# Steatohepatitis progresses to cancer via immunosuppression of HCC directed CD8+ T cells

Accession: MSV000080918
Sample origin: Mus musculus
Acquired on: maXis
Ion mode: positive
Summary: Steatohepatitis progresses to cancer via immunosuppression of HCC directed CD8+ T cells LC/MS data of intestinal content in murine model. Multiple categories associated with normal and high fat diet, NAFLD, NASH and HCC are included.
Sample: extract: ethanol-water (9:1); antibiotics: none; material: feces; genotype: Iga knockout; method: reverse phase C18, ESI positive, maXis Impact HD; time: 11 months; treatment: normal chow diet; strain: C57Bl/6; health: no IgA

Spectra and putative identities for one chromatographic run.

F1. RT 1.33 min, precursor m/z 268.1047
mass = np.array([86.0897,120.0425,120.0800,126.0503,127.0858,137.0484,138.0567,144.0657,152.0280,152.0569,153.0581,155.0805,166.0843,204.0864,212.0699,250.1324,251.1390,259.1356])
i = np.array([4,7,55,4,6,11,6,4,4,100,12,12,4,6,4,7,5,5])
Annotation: The ion is C10H14N5O4+.
Possible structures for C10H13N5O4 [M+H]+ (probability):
2'-Deoxyguanosine, N=c1nc(O)c2ncn(C3CC(O)C(CO)O3)c2[nH]1 (0.10)
Oxetanocin G, N=c1nc(O)c2ncn(C3OC(CO)C3CO)c2[nH]1 (0.06)
CC1OOCC(n2cnc3c(=O)[nH]c(N)nc32)C1O (0.06)
not listed (0.78)
Peak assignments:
155.0805 = C7H11N2O2+
152.0569 = C5H6N5O+
144.0657 = C6H10NO3+
127.0858 = C6H11N2O+
120.0800 = C8H10N+

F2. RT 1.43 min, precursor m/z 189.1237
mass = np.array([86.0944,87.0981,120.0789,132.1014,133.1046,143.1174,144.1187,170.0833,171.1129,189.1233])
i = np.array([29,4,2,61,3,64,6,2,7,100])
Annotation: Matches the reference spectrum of Gly-Leu. Formula C8H16N2O3, ion [M+H]+, structure CC(C)CC(NC(=O)CN)C(=O)O. Stereochemistry is not determined. Compound class: Organic acids and derivatives / Carboxylic acids and derivatives.
Peak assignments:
189.1233 = precursor
171.1129 = C8H15N2O2+ (H2O lost)
143.1174 = C7H15N2O+ (CH2O2 lost)
132.1014 = C6H14NO2+ (C2H3NO lost)

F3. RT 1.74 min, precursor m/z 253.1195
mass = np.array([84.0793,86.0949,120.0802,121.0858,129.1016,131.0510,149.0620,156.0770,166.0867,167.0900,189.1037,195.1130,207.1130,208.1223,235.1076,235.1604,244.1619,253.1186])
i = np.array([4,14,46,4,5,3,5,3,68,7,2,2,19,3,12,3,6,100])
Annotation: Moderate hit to Ser-phe, NC(CO)C(=O)NC(Cc1ccccc1)C(=O)O; C12H16N2O4 as [M+H]+. The formula is firmer than the structure. Class: Organic acids and derivatives / Carboxylic acids and derivatives.
Peak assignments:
253.1186 = precursor
235.1076 = C12H15N2O3+ (H2O lost)
207.1130 = C11H15N2O2+ (CH2O2 lost)
195.1130 = C10H15N2O2+ (C2H2O2 lost)
166.0867 = C9H12NO2+ (C3H5NO2 lost)
129.1016 = C6H13N2O+
120.0802 = C8H10N+

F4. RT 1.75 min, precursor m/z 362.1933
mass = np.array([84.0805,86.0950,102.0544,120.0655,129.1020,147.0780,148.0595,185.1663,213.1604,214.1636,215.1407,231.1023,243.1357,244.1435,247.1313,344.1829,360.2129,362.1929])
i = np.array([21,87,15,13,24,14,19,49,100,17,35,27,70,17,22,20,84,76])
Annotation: Ion C15H28N3O7+, likely [M+H]+ of C15H27N3O7; structure open.
Peak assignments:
362.1929 = precursor
344.1829 = C15H26N3O6+ (H2O lost)
247.1313 = C13H17N3O2+•
244.1435 = C14H18N3O+
243.1357 = C14H17N3O+•
231.1023 = C14H15O3+
215.1407 = C13H17N3+•
213.1604 = C11H21N2O2+
148.0595 = C5H10NO4+
147.0780 = C8H9N3+•
129.1020 = C6H13N2O+
120.0655 = C4H10NO3+
102.0544 = C4H8NO2+
84.0805 = C5H10N+

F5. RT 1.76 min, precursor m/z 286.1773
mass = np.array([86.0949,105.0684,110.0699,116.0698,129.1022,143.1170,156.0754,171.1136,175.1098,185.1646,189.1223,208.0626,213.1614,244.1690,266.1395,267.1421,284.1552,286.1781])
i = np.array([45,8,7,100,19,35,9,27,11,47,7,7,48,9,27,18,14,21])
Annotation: Ion C13H24N3O4+, likely [M+H]+ of C13H23N3O4; structure open. Class: Carboxylic acids and derivatives.
Possible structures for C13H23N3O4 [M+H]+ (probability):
CC(C)CC(N)C(=O)NCC(=O)N1CCCC1C(=O)O (0.20)
Gly-Leu-Pro, CC(C)CC(NC(=O)CN)C(=O)N1CCCC1C(=O)O (0.11)
Ile-Gly-Pro, CCC(C)C(N)C(=O)NCC(=O)N1CCCC1C(=O)O (0.09)
Gly-Ile-Pro, CCC(C)C(NC(=O)CN)C(=O)N1CCCC1C(=O)O (0.08)
Val-Ala-Pro, CC(NC(=O)C(N)C(C)C)C(=O)N1CCCC1C(=O)O (0.05)
not listed (0.47)
Peak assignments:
286.1781 = precursor
189.1223 = C8H17N2O3+ (C5H7NO lost)
185.1646 = C10H21N2O+
175.1098 = C10H13N3+•
143.1170 = C7H15N2O+
129.1022 = C6H13N2O+
116.0698 = C5H10NO2+

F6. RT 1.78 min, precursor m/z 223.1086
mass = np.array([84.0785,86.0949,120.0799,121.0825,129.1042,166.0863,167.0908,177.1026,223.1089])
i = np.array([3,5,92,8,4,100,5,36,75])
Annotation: Putatively Glycyl-L-phenylalanine (C11H14N2O3, [M+H]+): NCC(=O)NC(Cc1ccccc1)C(=O)O. Belongs to Organic acids and derivatives / Carboxylic acids and derivatives.
Peak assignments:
223.1089 = precursor
177.1026 = C10H13N2O+ (CH2O2 lost)
166.0863 = C9H12NO2+ (C2H3NO lost)
120.0799 = C8H10N+ phenylalanine immonium

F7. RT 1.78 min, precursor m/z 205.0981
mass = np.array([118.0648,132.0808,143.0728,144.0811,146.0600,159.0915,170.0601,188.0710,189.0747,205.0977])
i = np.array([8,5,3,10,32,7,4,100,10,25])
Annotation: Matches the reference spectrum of Tryptophan. Formula C11H12N2O2, ion [M+H]+, structure NC(Cc1c[nH]c2ccccc12)C(=O)O. Alternative with the same formula: O=C(O)CNCc1c[nH]c2ccccc12. Class: Organoheterocyclic compounds / Indoles and derivatives.
Peak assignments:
205.0977 = precursor
188.0710 = C11H10NO2+ (NH3 lost)
170.0601 = C11H8NO+ (H2O + NH3 lost)
159.0915 = C10H11N2+ (CH2O2 lost)
146.0600 = C9H8NO+ (C2H5NO lost)
144.0811 = C10H10N+ (CH3NO2 lost)
132.0808 = C9H10N+ (C2H3NO2 lost)
118.0648 = C8H8N+ (C3H5NO2 lost)

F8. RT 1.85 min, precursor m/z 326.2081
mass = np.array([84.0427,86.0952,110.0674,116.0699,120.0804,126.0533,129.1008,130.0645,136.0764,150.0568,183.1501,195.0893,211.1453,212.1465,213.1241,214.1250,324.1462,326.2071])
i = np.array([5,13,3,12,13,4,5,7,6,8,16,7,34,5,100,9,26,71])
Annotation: Ion C16H28N3O4+, likely [M+H]+ of C16H27N3O4; structure open. Class: Polypeptides.
Possible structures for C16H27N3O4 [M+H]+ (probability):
Ile-Pro-Pro, CCC(C)C(N)C(=O)N1CCCC1C(=O)N1CCCC1C(=O)O (0.44)
Leu-Pro-Pro, CC(C)CC(N)C(=O)N1CCCC1C(=O)N1CCCC1C(=O)O (0.26)
not listed (0.30)
Peak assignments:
326.2071 = precursor
213.1241 = C10H17N2O3+
136.0764 = C8H10NO+
130.0645 = C9H8N+
120.0804 = C8H10N+
116.0699 = C5H10NO2+

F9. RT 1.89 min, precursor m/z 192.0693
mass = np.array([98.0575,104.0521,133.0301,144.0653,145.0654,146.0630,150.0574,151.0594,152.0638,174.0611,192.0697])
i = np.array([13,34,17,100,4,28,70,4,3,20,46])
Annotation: Putatively N-acetyl-dl-methionine (C7H13NO3S, [M+H]+): CSCCC(N=C(C)O)C(=O)O Could also be CCCC(=O)NC(CS)C(=O)O. Belongs to Carboxylic acids and derivatives.
Peak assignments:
192.0697 = precursor
150.0574 = C5H12NO2S+ (C2H2O lost)
146.0630 = C6H12NOS+ (CH2O2 lost)
144.0653 = C6H10NO3+ (CH4S lost)
104.0521 = C4H10NS+ (C3H4O3 lost)

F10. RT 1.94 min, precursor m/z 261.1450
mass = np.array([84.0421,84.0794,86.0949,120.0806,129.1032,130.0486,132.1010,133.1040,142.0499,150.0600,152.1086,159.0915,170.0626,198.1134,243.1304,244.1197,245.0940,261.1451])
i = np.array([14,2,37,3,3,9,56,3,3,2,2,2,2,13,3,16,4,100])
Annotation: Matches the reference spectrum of gamma-Glutamylleucine. Formula C11H20N2O5, ion [M+H]+, structure CC(C)CC(NC(=O)CCC(N)C(=O)O)C(=O)O. Stereochemistry is not determined. Class: Carboxylic acids and derivatives.
Peak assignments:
261.1451 = precursor
198.1134 = C10H16NO3+ (CH5NO2 lost)
142.0499 = C6H8NO3+
132.1010 = C6H14NO2+

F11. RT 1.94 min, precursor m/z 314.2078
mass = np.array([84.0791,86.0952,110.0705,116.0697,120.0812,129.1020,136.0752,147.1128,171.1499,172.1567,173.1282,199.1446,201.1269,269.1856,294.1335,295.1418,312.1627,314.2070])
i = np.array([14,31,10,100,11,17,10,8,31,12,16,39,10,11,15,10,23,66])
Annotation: Ion C15H28N3O4+, likely [M+H]+ of C15H27N3O4; structure open.
Peak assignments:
314.2070 = precursor
269.1856 = C14H25N2O3+ (CH3NO lost)
201.1269 = C14H17O+
199.1446 = C10H19N2O2+
173.1282 = C8H17N2O2+
171.1499 = C9H19N2O+
147.1128 = C6H15N2O2+
136.0752 = C8H10NO+
129.1020 = C6H13N2O+
120.0812 = C8H10N+
116.0697 = C5H10NO2+
110.0705 = C5H8N3+

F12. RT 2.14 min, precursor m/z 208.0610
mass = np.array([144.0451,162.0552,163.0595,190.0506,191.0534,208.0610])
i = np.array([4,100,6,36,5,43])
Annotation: Ion C10H10NO4+, likely [M+H]+ of C10H9NO4; structure open.
Possible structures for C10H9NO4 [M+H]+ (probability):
2-(6-hydroxy-2-oxo-1,3-dihydroindol-3-yl)acetic acid, O=C(O)CC1C(=O)Nc2cc(O)ccc21 (0.08)
2-(7-hydroxy-2-oxo-1,3-dihydroindol-3-yl)acetic acid, O=C(O)CC1C(=O)Nc2c(O)cccc21 (0.07)
2-(5-hydroxy-2-oxo-1,3-dihydroindol-3-yl)acetic acid, O=C(O)CC1C(=O)Nc2ccc(O)cc21 (in silico) (0.05)
not listed (0.80)
Peak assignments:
208.0610 = precursor
190.0506 = C10H8NO3+ (H2O lost)
162.0552 = C9H8NO2+ (CH2O2 lost)

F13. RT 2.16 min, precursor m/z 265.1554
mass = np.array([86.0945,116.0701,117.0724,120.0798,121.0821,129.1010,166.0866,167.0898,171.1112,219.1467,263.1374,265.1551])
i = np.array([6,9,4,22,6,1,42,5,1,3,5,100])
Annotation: Ion C14H21N2O3+, likely [M+H]+ of C14H20N2O3; structure open. Class: Carboxylic acids and derivatives.
Possible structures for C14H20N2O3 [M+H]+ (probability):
Valylphenylalanine, CC(C)C(N)C(=O)NC(Cc1ccccc1)C(=O)O (0.30)
not listed (0.70)
Peak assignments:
265.1551 = precursor
166.0866 = C9H12NO2+ (C5H9NO lost)
120.0798 = C8H10N+
116.0701 = C5H10NO2+

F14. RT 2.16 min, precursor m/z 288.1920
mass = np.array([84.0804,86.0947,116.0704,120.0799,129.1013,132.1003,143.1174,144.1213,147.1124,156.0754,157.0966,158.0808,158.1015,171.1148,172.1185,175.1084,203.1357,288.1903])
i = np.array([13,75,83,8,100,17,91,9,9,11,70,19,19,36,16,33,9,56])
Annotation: Ion C13H26N3O4+, likely [M+H]+ of C13H25N3O4; structure open.
Possible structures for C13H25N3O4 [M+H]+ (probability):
Gly-Ile-Val, CCC(C)C(NC(=O)CN)C(=O)NC(C(=O)O)C(C)C (0.17)
Gly-Leu-Val, CC(C)CC(NC(=O)CN)C(=O)NC(C(=O)O)C(C)C (0.09)
Gly-Val-Ile, CCC(C)C(NC(=O)C(NC(=O)CN)C(C)C)C(=O)O (0.03)
not listed (0.71)
Peak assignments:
288.1903 = precursor
175.1084 = C7H15N2O3+
158.0808 = C7H12NO3+
157.0966 = C7H13N2O2+
147.1124 = C6H15N2O2+
143.1174 = C7H15N2O+
129.1013 = C6H13N2O+
120.0799 = C8H10N+
116.0704 = C5H10NO2+
84.0804 = C5H10N+

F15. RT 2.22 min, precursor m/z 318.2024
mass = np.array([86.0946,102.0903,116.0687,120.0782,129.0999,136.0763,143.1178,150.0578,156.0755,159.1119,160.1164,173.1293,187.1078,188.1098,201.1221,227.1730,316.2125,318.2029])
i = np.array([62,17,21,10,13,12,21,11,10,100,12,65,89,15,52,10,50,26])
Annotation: Ion C14H28N3O5+, likely [M+H]+ of C14H27N3O5; structure open. Class: Carboxylic acids and derivatives.
Peak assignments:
318.2029 = precursor
201.1221 = C9H17N2O3+
187.1078 = C8H15N2O3+
173.1293 = C8H17N2O2+
159.1119 = C7H15N2O2+
143.1178 = C7H15N2O+
136.0763 = C8H10NO+
102.0903 = C5H12NO+

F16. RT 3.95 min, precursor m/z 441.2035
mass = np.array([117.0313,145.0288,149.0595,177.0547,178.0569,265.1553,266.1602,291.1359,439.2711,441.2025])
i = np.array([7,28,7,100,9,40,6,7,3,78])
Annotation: Putatively Diferuloyl putrescine (C24H28N2O6, [M+H]+): COc1cc(C=CC(=O)NCCCCNC(=O)C=Cc2ccc(O)c(OC)c2)ccc1O. Compound class: Phenols.
Peak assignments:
441.2025 = precursor
291.1359 = C20H19O2+
265.1553 = C14H21N2O3+
177.0547 = C10H9O3+ feruloyl acylium
149.0595 = C9H9O2+
145.0288 = C9H5O2+

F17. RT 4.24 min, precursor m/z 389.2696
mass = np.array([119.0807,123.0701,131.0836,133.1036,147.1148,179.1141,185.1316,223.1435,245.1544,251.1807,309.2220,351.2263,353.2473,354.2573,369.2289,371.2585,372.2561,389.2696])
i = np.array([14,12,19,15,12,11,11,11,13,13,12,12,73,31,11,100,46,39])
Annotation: The ion is C24H37O4+. Class: Steroids and steroid derivatives.
Possible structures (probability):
3,12-Diketocholanic acid, CC(CCC(=O)O)C1CCC2C3CCC4CC(=O)CCC4(C)C3CC(=O)C12C as [M+H]+ (0.25)
3,11-Dioxo-5beta-cholan-24-oic Acid, CC(CCC(=O)O)C1CCC2C3CCC4CC(=O)CCC4(C)C3C(=O)CC12C as [M+H]+ (0.05)
3beta,7alpha,12alpha-Trihydroxychol-5-en-24-oic Acid, CC(CCC(=O)O)C1CCC2C3C(O)C=C4CC(O)CCC4(C)C3CC(O)C12C as [M+H-H2O]+ (0.04)
not listed (0.66)
Peak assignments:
389.2696 = precursor
371.2585 = C24H35O3+ (H2O lost)
353.2473 = C24H33O2+ (2 H2O lost)
309.2220 = C22H29O+ (C2H8O3 lost)
245.1544 = C16H21O2+
185.1316 = C14H17+

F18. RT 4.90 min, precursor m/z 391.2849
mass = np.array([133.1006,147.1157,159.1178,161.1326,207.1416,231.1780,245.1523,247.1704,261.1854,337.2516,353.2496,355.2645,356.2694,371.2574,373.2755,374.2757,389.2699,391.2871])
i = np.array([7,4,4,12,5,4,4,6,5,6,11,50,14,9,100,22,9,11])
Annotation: The ion is C24H39O4+. Class: Steroids and steroid derivatives.
Peak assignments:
391.2871 = precursor
373.2755 = C24H37O3+ (H2O lost)
355.2645 = C24H35O2+ (2 H2O lost)
337.2516 = C24H33O+ (3 H2O lost)
261.1854 = C17H25O2+
247.1704 = C16H23O2+
245.1523 = C16H21O2+
161.1326 = C12H17+
147.1157 = C11H15+
133.1006 = C10H13+

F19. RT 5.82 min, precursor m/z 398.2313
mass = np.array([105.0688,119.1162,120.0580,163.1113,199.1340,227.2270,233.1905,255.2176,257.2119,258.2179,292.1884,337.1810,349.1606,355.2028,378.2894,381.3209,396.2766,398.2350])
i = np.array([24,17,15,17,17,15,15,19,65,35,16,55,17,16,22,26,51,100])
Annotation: LPE 12:0, C17H36NO7P, [M+H]+; lysophosphatidylethanolamine by its class-specific fragments. The spectrum gives chain length, not branching or attachment site.
Peak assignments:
257.2119 = C15H29O3+
233.1905 = C16H25O+
163.1113 = C11H15O+
105.0688 = C8H9+

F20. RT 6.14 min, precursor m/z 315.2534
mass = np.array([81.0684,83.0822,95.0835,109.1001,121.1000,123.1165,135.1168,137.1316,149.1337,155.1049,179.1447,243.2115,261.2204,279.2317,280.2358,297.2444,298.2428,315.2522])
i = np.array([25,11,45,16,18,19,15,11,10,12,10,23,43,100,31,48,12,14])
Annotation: The ion is C18H35O4+. Another ion of the same compound would help confirm this.
Peak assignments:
315.2522 = precursor
279.2317 = C18H31O2+ (2 H2O lost)
261.2204 = C18H29O+ (3 H2O lost)
243.2115 = C18H27+ (H8O4 lost)
137.1316 = C10H17+
135.1168 = C10H15+
123.1165 = C9H15+
109.1001 = C8H13+

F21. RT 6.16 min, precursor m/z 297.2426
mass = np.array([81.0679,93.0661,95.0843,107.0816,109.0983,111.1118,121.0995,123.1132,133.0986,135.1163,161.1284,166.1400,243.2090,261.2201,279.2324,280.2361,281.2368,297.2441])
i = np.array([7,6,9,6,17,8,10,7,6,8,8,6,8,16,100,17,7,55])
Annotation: The ion is C18H33O3+.
Peak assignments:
297.2441 = precursor
279.2324 = C18H31O2+ (H2O lost)
261.2201 = C18H29O+ (2 H2O lost)
243.2090 = C18H27+ (3 H2O lost)
135.1163 = C10H15+

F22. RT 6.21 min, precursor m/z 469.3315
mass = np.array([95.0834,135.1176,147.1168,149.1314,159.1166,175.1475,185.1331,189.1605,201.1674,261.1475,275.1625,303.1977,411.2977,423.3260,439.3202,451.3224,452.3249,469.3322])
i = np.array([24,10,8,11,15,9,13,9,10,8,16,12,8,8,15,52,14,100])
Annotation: The ion is C30H45O4+.
Peak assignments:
469.3322 = precursor
451.3224 = C30H43O3+ (H2O lost)
439.3202 = C29H43O3+ (CH2O lost)
423.3260 = C29H43O2+ (CH2O2 lost)
275.1625 = C17H23O3+
261.1475 = C16H21O3+
185.1331 = C14H17+
175.1475 = C13H19+
159.1166 = C12H15+
149.1314 = C11H17+
147.1168 = C11H15+
135.1176 = C10H15+

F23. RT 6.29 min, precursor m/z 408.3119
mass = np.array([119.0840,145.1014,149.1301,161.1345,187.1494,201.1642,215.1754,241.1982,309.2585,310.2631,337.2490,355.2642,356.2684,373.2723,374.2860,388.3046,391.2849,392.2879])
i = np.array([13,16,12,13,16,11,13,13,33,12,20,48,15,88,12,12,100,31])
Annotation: Ion C24H42NO4+, likely [M+NH4]+ of C24H38O4; structure open. Class: Steroids and steroid derivatives.
Possible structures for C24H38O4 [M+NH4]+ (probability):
3a,7k-chenodeoxy-cholic-acid, CC(CCC(=O)O)C1CCC2C3C(=O)CC4CC(O)CCC4(C)C3CCC12C (0.10)
12-Ketolithocholic acid, CC(CCC(=O)O)C1CCC2C3CCC4CC(O)CCC4(C)C3CC(=O)C12C (0.09)
3beta-Hydroxy-11-oxo-5beta-cholan-24-oic Acid, CC(CCC(=O)O)C1CCC2C3CCC4CC(O)CCC4(C)C3C(=O)CC12C (0.08)
not listed (0.73)
Peak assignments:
391.2849 = C24H39O4+ (NH3 lost)
373.2723 = C24H37O3+ (H2O + NH3 lost)
355.2642 = C24H35O2+ (2 H2O + NH3 lost)
309.2585 = C23H33+ (CH9NO4 lost)
201.1642 = C15H21+
145.1014 = C11H13+

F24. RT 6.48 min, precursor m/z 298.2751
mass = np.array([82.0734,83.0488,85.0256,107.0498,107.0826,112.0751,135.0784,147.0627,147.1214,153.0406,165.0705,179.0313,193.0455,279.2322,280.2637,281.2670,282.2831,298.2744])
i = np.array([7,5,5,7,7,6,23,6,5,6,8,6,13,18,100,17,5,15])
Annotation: The ion is C18H36NO2+.
Peak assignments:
298.2744 = precursor
280.2637 = C18H34NO+ (H2O lost)
112.0751 = C6H10NO+
107.0498 = C7H7O+
83.0488 = C5H7O+

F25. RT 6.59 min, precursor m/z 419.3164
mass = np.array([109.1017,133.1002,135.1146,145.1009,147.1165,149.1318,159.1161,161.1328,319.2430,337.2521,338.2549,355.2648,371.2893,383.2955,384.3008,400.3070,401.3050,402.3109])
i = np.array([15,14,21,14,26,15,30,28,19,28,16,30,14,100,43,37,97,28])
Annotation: The ion is C26H43O4+. Class: Steroids and steroid derivatives.
Peak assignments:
401.3050 = C26H41O3+ (H2O lost)
383.2955 = C26H39O2+ (2 H2O lost)
355.2648 = C24H35O2+ (C2H8O2 lost)
337.2521 = C24H33O+ (C2H10O3 lost)
319.2430 = C24H31+
161.1328 = C12H17+
159.1161 = C12H15+
149.1318 = C11H17+
147.1165 = C11H15+
145.1009 = C11H13+
133.1002 = C10H13+
109.1017 = C8H13+

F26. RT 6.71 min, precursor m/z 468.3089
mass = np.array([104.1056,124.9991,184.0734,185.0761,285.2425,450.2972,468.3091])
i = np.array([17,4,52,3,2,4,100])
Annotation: Level 3: LPC 14:0 | C22H46NO7P | [M+H]+.
Peak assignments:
468.3091 = precursor
450.2972 = C22H45NO6P+ (H2O lost)
285.2425 = C17H33O3+
184.0734 = C5H15NO4P+
124.9991 = C2H6O4P+

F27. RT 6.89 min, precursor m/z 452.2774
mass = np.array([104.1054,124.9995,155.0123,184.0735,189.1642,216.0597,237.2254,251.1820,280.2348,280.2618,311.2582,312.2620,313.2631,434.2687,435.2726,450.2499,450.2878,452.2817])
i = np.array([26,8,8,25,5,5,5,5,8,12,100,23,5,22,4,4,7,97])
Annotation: Level 4: C21H43NO7P+.
Peak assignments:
452.2817 = precursor
311.2582 = C19H35O3+
280.2618 = C18H34NO+
189.1642 = C14H21+
184.0735 = C5H15NO4P+
124.9995 = C2H6O4P+

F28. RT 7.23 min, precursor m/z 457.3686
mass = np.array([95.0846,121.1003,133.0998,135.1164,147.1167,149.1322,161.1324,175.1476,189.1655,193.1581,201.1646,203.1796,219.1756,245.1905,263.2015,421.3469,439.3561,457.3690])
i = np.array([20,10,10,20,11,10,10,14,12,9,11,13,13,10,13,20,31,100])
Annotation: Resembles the [M+H]+ spectrum of Soyaspongenol C (CC1(C)C=CC2(C)CCC3(C)C(=CCC4C5(C)CCC(O)C(C)(CO)C5CCC43C)C2C1, m/z 441.3727); the precursor differs by +O. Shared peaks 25, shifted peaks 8. That gives C30H48O3 ([M+H]+). The link is tentative.
Peak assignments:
457.3690 = precursor
439.3561 = C30H47O2+ (H2O lost)
263.2015 = C17H27O2+
245.1905 = C17H25O+
203.1796 = C15H23+
201.1646 = C15H21+
193.1581 = C13H21O+
175.1476 = C13H19+
161.1324 = C12H17+
149.1322 = C11H17+
147.1167 = C11H15+
135.1164 = C10H15+
121.1003 = C9H13+
95.0846 = C7H11+

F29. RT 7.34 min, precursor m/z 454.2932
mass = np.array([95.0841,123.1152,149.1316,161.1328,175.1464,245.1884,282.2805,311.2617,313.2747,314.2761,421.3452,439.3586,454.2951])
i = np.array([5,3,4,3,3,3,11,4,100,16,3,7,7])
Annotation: Lipid: LPE 16:0 (C21H44NO7P, [M+H]+).
Peak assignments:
454.2951 = precursor
313.2747 = C19H37O3+
